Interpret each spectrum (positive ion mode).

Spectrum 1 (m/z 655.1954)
Low (≤ 5 %)	111.064
Mid (5–30 %)	110.060 [C6H8NO+]; 153.074; 328.103 [C14H18NO8+]
High (> 30 %)	152.071 [C8H10NO2+]
Result: Ion formula C28H35N2O16+; adduct and structure open. Elutes at 55 s. Collision energy 15.
Ranked candidates for C14H17NO8 [2M+H]+: Acetaminophen glucuronide, CC(=O)Nc1ccc(OC2OC(C(=O)O)C(O)C(O)C2O)cc1 (0.30) | something else (0.70)

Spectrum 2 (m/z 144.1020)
Low (≤ 5 %)	100.075 [C5H10NO+]; 102.054 [C4H8NO2+]; 103.918; 108.045; 116.108 [C6H14NO+]; 119.155; 128.070 [C6H10NO2+]; 128.922
High (> 30 %)	144.102 [C7H14NO2+ (precursor)]
Result: Ion formula C7H14NO2+; adduct and structure open. Elutes at 61 s. Collision energy 15.

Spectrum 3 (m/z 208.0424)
Mid (5–30 %)	104.051 [C7H6N+]; 105.058; 122.058; 133.050; 133.054; 150.009; 208.043 [C10H10NO2S+ (precursor)]
High (> 30 %)	121.012 [C7H5S+]; 149.006 [C8H5OS+]; 166.032 [C8H8NOS+]
Result: Ion C10H10NO2S+, likely [M+H]+ of C10H9NO2S; structure open. Elutes at 63 s. Collision energy 15.

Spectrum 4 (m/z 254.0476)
Mid (5–30 %)	112.019; 112.023 [C5H6NS+]; 112.050; 140.013; 142.015 [C5H4NO4+]; 150.072; 150.969; 160.075 [C10H10NO+]; 196.068
High (> 30 %)	140.017 [C6H6NOS+]
Result: Ion formula C11H12NO4S+; adduct and structure open. Another ion of the same compound would help confirm this. Elutes at 67 s. Collision energy 15.

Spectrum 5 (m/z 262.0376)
Mid (5–30 %)	106.065 [C7H8N+]; 107.050 [C7H7O+]; 118.065 [C8H8N+]; 120.054; 123.045 [C7H7O2+]; 133.035; 138.062; 216.034 [C8H10NO4S+]
High (> 30 %)	119.049 [C8H7O+]; 136.076 [C8H10NO+]
Result: Ion C9H12NO6S+, likely [M+H]+ of C9H11NO6S; structure open. Class: Carboxylic acids and derivatives. Elutes at 70 s. Collision energy 15.
Ranked candidates for C9H11NO6S [M+H]+: tyrosine O-sulfate, NC(Cc1ccc(OS(=O)(=O)O)cc1)C(=O)O (0.50) | something else (0.50)

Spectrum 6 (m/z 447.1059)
Low (≤ 5 %)	149.006; 209.046; 225.070
Mid (5–30 %)	141.019; 142.013 [C5H4NO4+]; 166.032 [C8H8NOS+]; 182.028 [C8H8NO2S+]; 271.075 [C11H15N2O4S+]
High (> 30 %)	140.017 [C6H6NOS+]; 208.043 [C10H10NO2S+]
Result: Ion C17H23N2O10S+, likely [M+H]+ of C17H22N2O10S; structure open. Class: Carboxylic acids and derivatives. Elutes at 84 s. Collision energy 15.
Ranked candidates for C17H22N2O10S [M+H]+: CC(=O)Nc1ccc(OC2OC(C(=O)O)C(O)C(O)C2O)c(SCC(N)C(=O)O)c1 (in silico) (0.09) | CC(=O)Nc1ccc(O)c(SCC(N)C(=O)OC2OC(C(=O)O)C(O)C(O)C2O)c1 (in silico) (0.03) | something else (0.88)

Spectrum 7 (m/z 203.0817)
Low (≤ 5 %)	132.043; 132.063; 140.051; 156.068; 158.079; 185.071 [C11H9N2O+]
Mid (5–30 %)	131.066; 131.070; 157.077 [C10H9N2+]
High (> 30 %)	130.066 [C9H8N+]
Result: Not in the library, but it fragments like 2-Phenyl-1H-imidazole-4-carboxylic acid (O=C(O)c1cnc(-c2ccccc2)[nH]1) offset by +14.0157 = +CH2. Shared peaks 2, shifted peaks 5. Formula C11H10N2O2, [M+H]+. The scaffold is a hypothesis. Elutes at 95 s. Collision energy 15.

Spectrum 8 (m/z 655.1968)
Low (≤ 5 %)	111.064; 328.102 [C14H18NO8+]
Mid (5–30 %)	110.060 [C6H8NO+]; 153.074
High (> 30 %)	152.071 [C8H10NO2+]
Result: Ion formula C28H35N2O16+; adduct and structure open. Elutes at 101 s. Collision energy 15.
Ranked candidates for C14H17NO8 [2M+H]+: Acetaminophen glucuronide, CC(=O)Nc1ccc(OC2OC(C(=O)O)C(O)C(O)C2O)cc1 (0.30) | something else (0.70)

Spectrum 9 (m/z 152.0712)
Low (≤ 5 %)	108.967; 109.051; 109.055; 110.994; 131.108; 134.059; 137.147
Mid (5–30 %)	111.065; 152.070 [C8H10NO2+ (precursor)]
High (> 30 %)	110.060 [C6H8NO+]
Result: Ion formula C8H10NO2+; adduct and structure open. Possibly formed in the source. Elutes at 109 s. Collision energy 15.

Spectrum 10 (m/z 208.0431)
Mid (5–30 %)	122.061 [C7H8NO+]; 133.053; 138.038 [C7H8NS+]; 148.022 [C8H6NS+]; 165.026; 167.035; 168.029
High (> 30 %)	121.011 [C7H5S+]; 149.006 [C8H5OS+]; 166.032 [C8H8NOS+]
Result: Ion formula C10H10NO2S+; adduct and structure open. Elutes at 123 s. Collision energy 15.

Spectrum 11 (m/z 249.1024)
Mid (5–30 %)	104.050 [C7H6N+]; 117.034 [C8H5O+]; 130.066 [C9H8N+]; 133.046; 145.030; 169.052; 173.031
High (> 30 %)	128.050 [C9H6N+]; 132.045 [C8H6NO+]; 249.102 [C16H13N2O+ (precursor)]
Result: Ion C16H13N2O+, likely [M+H]+ of C16H12N2O; structure open. Elutes at 135 s. Collision energy 15.
Ranked candidates for C16H12N2O [M+H]+: 2-(1H-indol-3-yl)-1,2-dihydroindol-3-one, O=C1c2ccccc2NC1c1c[nH]c2ccccc12 (0.26) | something else (0.74)

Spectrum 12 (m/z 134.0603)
Mid (5–30 %)	105.032 [C7H5O+]; 107.049 [C7H7O+]; 116.051; 119.047; 123.044
High (> 30 %)	104.049 [C7H6N+]; 106.066 [C7H8N+]; 134.059 [C8H8NO+ (precursor)]
Result: Ion formula C8H8NO+; adduct and structure open. Elutes at 136 s. Collision energy 15.

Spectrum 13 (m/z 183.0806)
Mid (5–30 %)	115.055 [C9H7+]; 128.062; 152.059; 152.065; 153.070 [C12H9+]; 155.086 [C12H11+]; 164.065; 181.065; 183.081 [C13H11O+ (precursor)]
High (> 30 %)	165.070 [C13H9+]
Result: Ion formula C13H11O+; adduct and structure open. Elutes at 137 s. Collision energy 15.

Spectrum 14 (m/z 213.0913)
Low (≤ 5 %)	115.055 [C9H7+]; 169.065 [C12H9O+]
Mid (5–30 %)	141.070 [C11H9+]; 151.054 [C12H7+]; 154.075; 180.057; 181.065 [C13H9O+]; 213.090 [C14H13O2+ (precursor)]
High (> 30 %)	152.062; 153.069 [C12H9+]
Result: Ion formula C14H13O2+; adduct and structure open. Class: Phenols. Elutes at 142 s. Collision energy 15.

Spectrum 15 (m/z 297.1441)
Low (≤ 5 %)	117.071 [C9H9+]; 118.065 [C8H8N+]; 148.111 [C10H14N+]; 174.091 [C11H12NO+]; 251.139 [C13H19N2O3+]
Mid (5–30 %)	135.101; 146.096 [C10H12N+]; 192.103 [C11H14NO2+]; 197.129 [C10H17N2O2+]
High (> 30 %)	134.097 [C9H12N+]
Result: Best ion formula, uncertain: C14H21N2O5+. Elutes at 162 s. Collision energy 15.

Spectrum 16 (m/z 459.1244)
Mid (5–30 %)	117.070 [C9H9+]; 173.096 [C12H13O+]; 192.111; 241.031; 294.115 [C15H20NO3S+]; 340.120; 459.125 [C19H27N2O7S2+ (precursor)]
High (> 30 %)	145.101 [C11H13+]; 191.107 [C12H15O2+]; 338.106 [C16H20NO5S+]
Result: Ion C19H27N2O7S2+, likely [M+H]+ of C19H26N2O7S2; structure open. Class: Carboxylic acids and derivatives. Elutes at 184 s. Collision energy 15.
Ranked candidates for C19H26N2O7S2 [M+H]+: CC(Cc1ccc(C(C)C(=O)NC(CSSCC(N)C(=O)O)C(=O)O)cc1)C(=O)O (in silico) (0.17) | something else (0.83)

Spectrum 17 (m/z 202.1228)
Mid (5–30 %)	115.054 [C9H7+]; 130.074; 143.082; 202.122 [C13H16NO+ (precursor)]
High (> 30 %)	128.063; 129.070 [C10H9+]; 141.070 [C11H9+]; 142.078; 157.102 [C12H13+]; 174.092 [C11H12NO+]
Result: Ion formula C13H16NO+; adduct and structure open. Elutes at 187 s. Collision energy 15.

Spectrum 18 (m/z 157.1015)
Mid (5–30 %)	116.060; 117.071 [C9H9+]; 127.056 [C10H7+]; 129.069 [C10H9+]; 157.101 [C12H13+ (precursor)]
High (> 30 %)	115.055 [C9H7+]; 128.063; 141.070 [C11H9+]; 142.075; 142.079
Result: Ion formula C12H13+; adduct and structure open. Co-elutes with scan 17, which gives this ion as a fragment: possibly formed in the source. Elutes at 188 s. Collision energy 15.

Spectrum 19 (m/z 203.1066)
Mid (5–30 %)	115.055 [C9H7+]; 116.060; 157.100 [C12H13+]; 157.105; 158.106
High (> 30 %)	128.061; 129.069 [C10H9+]; 141.071 [C11H9+]; 142.078; 174.091
Result: Ion formula C13H15O2+; adduct and structure open. Elutes at 193 s. Collision energy 15.
Ranked candidates for C13H14O2 [M+H]+: Incrustoporin, CCC1C=C(c2ccc(C)cc2)C(=O)O1 (0.10) | 5-methyl-6-prop-2-enyl-3,4-dihydroisochromen-1-one, C=CCc1ccc2c(c1C)CCOC2=O (0.03) | something else (0.87)

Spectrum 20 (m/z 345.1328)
Mid (5–30 %)	115.055 [C9H7+]; 128.062; 141.070 [C11H9+]; 155.087 [C12H11+]; 183.118 [C14H15+]; 227.106 [C15H15O2+]
High (> 30 %)	117.070 [C9H9+]; 129.070 [C10H9+]; 159.117 [C12H15+]; 199.111 [C14H15O+]
Result: Ion C19H21O6+, likely [M+H]+ of C19H20O6; structure open. Elutes at 225 s. Collision energy 15.

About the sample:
Mass spectrometer: Waters SYNAPT G2-S
